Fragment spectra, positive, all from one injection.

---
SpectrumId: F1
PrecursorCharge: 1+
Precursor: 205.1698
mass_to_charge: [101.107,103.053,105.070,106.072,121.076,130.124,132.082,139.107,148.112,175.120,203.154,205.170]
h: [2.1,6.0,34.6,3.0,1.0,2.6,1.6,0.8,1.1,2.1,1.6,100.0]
label: ["C5H13N2+","C8H7+","C8H9+",null,null,null,"C9H10N+ loss of C4H11N",null,null,null,null,"C13H21N2+ (precursor)"]
ID: Ion C13H21N2+, likely [M+H]+ of C13H20N2; structure open. Observed at 2.8 min.
Possible structures for C13H20N2 [M+H]+ (probability): 1-methyl-4-(2-phenylethyl)piperazine, CN1CCN(CCc2ccccc2)CC1 0.27; something else 0.73

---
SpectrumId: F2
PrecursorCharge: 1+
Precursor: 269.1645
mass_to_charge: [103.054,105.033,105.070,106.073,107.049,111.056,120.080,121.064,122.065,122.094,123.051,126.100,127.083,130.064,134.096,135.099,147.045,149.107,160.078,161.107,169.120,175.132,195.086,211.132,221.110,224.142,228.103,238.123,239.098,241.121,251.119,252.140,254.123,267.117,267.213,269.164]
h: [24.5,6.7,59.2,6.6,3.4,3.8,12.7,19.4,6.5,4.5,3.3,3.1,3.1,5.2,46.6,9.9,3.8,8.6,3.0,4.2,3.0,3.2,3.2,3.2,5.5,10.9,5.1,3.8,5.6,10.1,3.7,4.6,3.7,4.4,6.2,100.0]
label: ["C8H7+","C7H5O+","C8H9+",null,"C7H7O+",null,"C8H10N+",null,null,null,null,null,null,null,"C9H12N+",null,null,"C9H13N2+",null,"C10H13N2+",null,null,null,null,null,"C16H18N+ loss of CH3NO",null,"C16H16NO+ loss of CH5N",null,null,null,null,null,null,null,"C17H21N2O+ (precursor)"]
ID: Ion C17H21N2O+, likely [M+H]+ of C17H20N2O; structure open. Observed at 2.8 min.

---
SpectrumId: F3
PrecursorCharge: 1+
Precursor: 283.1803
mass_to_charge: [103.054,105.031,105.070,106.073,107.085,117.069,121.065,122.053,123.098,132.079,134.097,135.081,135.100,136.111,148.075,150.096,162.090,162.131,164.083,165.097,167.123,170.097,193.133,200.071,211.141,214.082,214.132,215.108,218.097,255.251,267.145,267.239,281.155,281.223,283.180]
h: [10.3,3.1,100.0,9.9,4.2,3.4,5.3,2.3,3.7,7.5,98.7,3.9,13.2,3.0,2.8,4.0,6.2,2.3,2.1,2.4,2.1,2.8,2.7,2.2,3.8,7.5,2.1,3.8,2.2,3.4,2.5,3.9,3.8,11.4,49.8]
label: ["C8H7+",null,"C8H9+",null,"C8H11+",null,"C8H9O+",null,null,null,"C9H12N+",null,null,null,null,null,null,null,null,null,null,null,null,null,null,null,null,null,null,null,null,null,null,null,"C18H23N2O+ (precursor)"]
ID: Ion C18H23N2O+, likely [M+H]+ of C18H22N2O; structure open. Observed at 2.9 min.
Possible structures for C18H22N2O [M+H]+ (probability): N-(1-phenylethyl)-2-(2-phenylethylamino)acetamide, CC(NC(=O)CNCCc1ccccc1)c1ccccc1 0.06; N-(4-methylphenyl)-3-(2-phenylethylamino)propanamide, Cc1ccc(NC(=O)CCNCCc2ccccc2)cc1 0.05; N-[(3-methylphenyl)methyl]-2-(2-phenylethylamino)acetamide, Cc1cccc(CNC(=O)CNCCc2ccccc2)c1 0.04; something else 0.85

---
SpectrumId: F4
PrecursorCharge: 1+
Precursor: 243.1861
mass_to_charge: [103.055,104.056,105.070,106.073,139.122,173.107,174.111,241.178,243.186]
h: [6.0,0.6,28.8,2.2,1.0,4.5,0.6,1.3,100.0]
label: ["C8H7+",null,"C8H9+",null,null,"C11H13N2+ loss of C5H10",null,null,"C16H23N2+ (precursor)"]
ID: Ion C16H23N2+, likely [M]+ of C16H23N2; structure open. Observed at 2.9 min.
Possible structures for C16H23N2 [M]+ (probability): CCCCCn1cc[n+](CCc2ccccc2)c1 (in silico) 0.16; something else 0.84

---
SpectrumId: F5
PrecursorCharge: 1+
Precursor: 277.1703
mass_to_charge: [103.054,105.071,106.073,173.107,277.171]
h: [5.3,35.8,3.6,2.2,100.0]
label: ["C8H7+","C8H9+",null,"C11H13N2+",null]
ID: Composition C19H21N2+; not identified further. Observed at 3.0 min.

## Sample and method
Source: Cyanobacteria
Mass spectrometer: maXis
Study design: A library of fractions from cyanobacterial collections was profiled by LC-MS/MS for natural product discovery on plates 32, 33 and 34. Runs are fractions of different collections plus solvent blanks; no experimental groups are compared.
Dataset: Cyanobacteria Plate 32 33 34
Tags: cyanobacterial extracts
Accession: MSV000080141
